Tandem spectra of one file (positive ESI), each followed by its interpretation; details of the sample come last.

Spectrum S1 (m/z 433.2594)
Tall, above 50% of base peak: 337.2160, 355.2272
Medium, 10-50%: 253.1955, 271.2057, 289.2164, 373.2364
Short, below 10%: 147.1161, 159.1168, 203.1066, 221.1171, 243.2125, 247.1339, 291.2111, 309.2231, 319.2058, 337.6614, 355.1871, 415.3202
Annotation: Ion C25H37O6+, likely [M+H]+ of C25H36O6; structure open. Likely class: Steroids and steroid derivatives. (p = 0.91). RT 5.6 min.
Fragment ions: 147.1161: C11H15+; 159.1168: C12H15+; 203.1066: C13H15O2+; 221.1171: C13H17O3+; 247.1339: C15H19O3+; 253.1955: C19H25+; 271.2057: C19H27O+; 289.2164: C19H29O2+; 291.2111: C22H27+; 319.2058: C23H27O+; 337.2160: C23H29O2+; 355.2272: C23H31O3+
Structure candidates for C25H36O6 [M+H]+, most likely first: Oleandrigenin, CC(=O)OC1CC2(O)C3CCC4CC(O)CCC4(C)C3CCC2(C)C1C1=CC(=O)OC1 0.19; CC(=O)OC1CCC2(C)C(CCC3C2CC(O)C2(C)C(C4=CC(=O)OC4)CCC32O)C1 0.04; CC(=O)OC1CCC2(C)C(CCC3C2CCC2(C)C(O)(C4=CC(=O)OC4)CCC32O)C1 0.04; gitoxigenin 3-acetate, CC(=O)OC1CCC2(C)C(CCC3C2CCC2(C)C(C4=CC(=O)OC4)C(O)CC32O)C1 0.03; something else 0.70

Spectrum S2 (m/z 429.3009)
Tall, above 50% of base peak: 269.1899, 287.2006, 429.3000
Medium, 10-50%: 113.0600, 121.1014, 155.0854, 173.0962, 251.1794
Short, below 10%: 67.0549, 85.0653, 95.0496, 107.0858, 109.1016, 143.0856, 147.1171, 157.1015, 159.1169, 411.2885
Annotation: The ion is C27H41O4+. (p = 1.00). RT 5.6 min.
Fragment ions: 95.0496: C6H7O+; 109.1016: C8H13+; 113.0600: C6H9O2+; 121.1014: C9H13+; 147.1171: C11H15+; 155.0854: C12H11+; 173.0962: C12H13O+; 251.1794: C19H23+; 269.1899: C19H25O+; 287.2006: C19H27O2+; 429.3000: precursor

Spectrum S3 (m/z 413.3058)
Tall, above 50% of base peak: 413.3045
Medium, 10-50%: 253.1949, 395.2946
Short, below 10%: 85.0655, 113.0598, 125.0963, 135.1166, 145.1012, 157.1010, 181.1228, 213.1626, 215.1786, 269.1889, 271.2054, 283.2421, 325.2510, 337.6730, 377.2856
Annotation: The ion is C27H41O3+. Possibly formed in the source. (p = 1.00). RT 5.6 min.
Fragment ions: 85.0655: C5H9O+; 113.0598: C6H9O2+; 125.0963: C8H13O+; 135.1166: C10H15+; 145.1012: C11H13+; 157.1010: C12H13+; 181.1228: C11H17O2+; 215.1786: C16H23+; 253.1949: C19H25+; 271.2054: C19H27O+; 283.2421: C21H31+; 395.2946: C27H39O2+; 413.3045: precursor

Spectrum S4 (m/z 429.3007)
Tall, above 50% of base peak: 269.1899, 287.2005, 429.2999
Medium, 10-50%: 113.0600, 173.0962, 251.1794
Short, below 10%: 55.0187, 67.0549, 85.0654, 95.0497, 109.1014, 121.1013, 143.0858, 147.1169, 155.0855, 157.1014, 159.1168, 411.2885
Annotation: The ion is C27H41O4+. (p = 1.00). RT 5.6 min.
Fragment ions: 95.0497: C6H7O+; 109.1014: C8H13+; 113.0600: C6H9O2+; 121.1013: C9H13+; 147.1169: C11H15+; 155.0855: C12H11+; 173.0962: C12H13O+; 251.1794: C19H23+; 269.1899: C19H25O+; 287.2005: C19H27O2+; 411.2885: C27H39O3+; 429.2999: precursor

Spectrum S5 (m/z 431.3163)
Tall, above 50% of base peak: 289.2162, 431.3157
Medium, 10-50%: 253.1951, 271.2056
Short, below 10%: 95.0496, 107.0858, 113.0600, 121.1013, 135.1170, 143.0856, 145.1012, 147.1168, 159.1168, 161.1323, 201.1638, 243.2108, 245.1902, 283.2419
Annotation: The ion is C27H43O4+. (p = 1.00). RT 5.7 min.
Fragment ions: 113.0600: C6H9O2+; 143.0856: C11H11+; 145.1012: C11H13+; 147.1168: C11H15+; 201.1638: C15H21+; 243.2108: C18H27+; 253.1951: C19H25+; 271.2056: C19H27O+; 289.2162: C19H29O2+; 431.3157: precursor

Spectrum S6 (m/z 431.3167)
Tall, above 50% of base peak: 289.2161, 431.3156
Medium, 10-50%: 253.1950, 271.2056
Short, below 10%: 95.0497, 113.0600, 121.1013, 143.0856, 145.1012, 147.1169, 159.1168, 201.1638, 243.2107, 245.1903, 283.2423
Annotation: Ion C27H43O4+, likely [M+H]+ of C27H42O4; structure open. (p = 0.91). RT 5.7 min.
Fragment ions: 113.0600: C6H9O2+; 143.0856: C11H11+; 145.1012: C11H13+; 147.1169: C11H15+; 201.1638: C15H21+; 243.2107: C18H27+; 253.1950: C19H25+; 271.2056: C19H27O+; 289.2161: C19H29O2+; 431.3156: precursor
Structure candidates for C27H42O4 [M+H]+, most likely first: 1beta-Hydroxycrabbogenin, C=C1CCC2(OC1)OC1CC3C4CCC5CC(O)CC(O)C5(C)C4CCC3(C)C1C2C 0.13; something else 0.87

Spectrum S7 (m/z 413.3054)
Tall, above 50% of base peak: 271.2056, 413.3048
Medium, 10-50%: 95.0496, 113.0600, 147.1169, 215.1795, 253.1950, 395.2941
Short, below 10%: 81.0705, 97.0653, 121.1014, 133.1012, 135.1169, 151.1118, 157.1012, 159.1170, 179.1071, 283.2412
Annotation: The ion is C27H41O3+. Likely class: Steroids and steroid derivatives. Possibly formed in the source. (p = 0.99). RT 5.7 min.
Fragment ions: 81.0705: C6H9+; 95.0496: C6H7O+; 97.0653: C6H9O+; 113.0600: C6H9O2+; 121.1014: C9H13+; 133.1012: C10H13+; 135.1169: C10H15+; 147.1169: C11H15+; 151.1118: C10H15O+; 157.1012: C12H13+; 159.1170: C12H15+; 179.1071: C11H15O2+; 215.1795: C16H23+; 253.1950: C19H25+; 271.2056: C19H27O+; 395.2941: C27H39O2+; 413.3048: precursor

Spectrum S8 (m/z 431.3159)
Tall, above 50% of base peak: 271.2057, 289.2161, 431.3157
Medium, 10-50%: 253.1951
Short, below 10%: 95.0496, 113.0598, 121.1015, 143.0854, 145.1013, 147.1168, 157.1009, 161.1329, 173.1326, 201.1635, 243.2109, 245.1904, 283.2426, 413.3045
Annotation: The ion is C27H43O4+. (p = 1.00). RT 5.7 min.
Fragment ions: 113.0598: C6H9O2+; 143.0854: C11H11+; 145.1013: C11H13+; 147.1168: C11H15+; 173.1326: C13H17+; 201.1635: C15H21+; 243.2109: C18H27+; 253.1951: C19H25+; 271.2057: C19H27O+; 289.2161: C19H29O2+; 431.3157: precursor

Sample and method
Organism: Rohdea japonica
Mass spectrometer: Orbitrap Fusion
Run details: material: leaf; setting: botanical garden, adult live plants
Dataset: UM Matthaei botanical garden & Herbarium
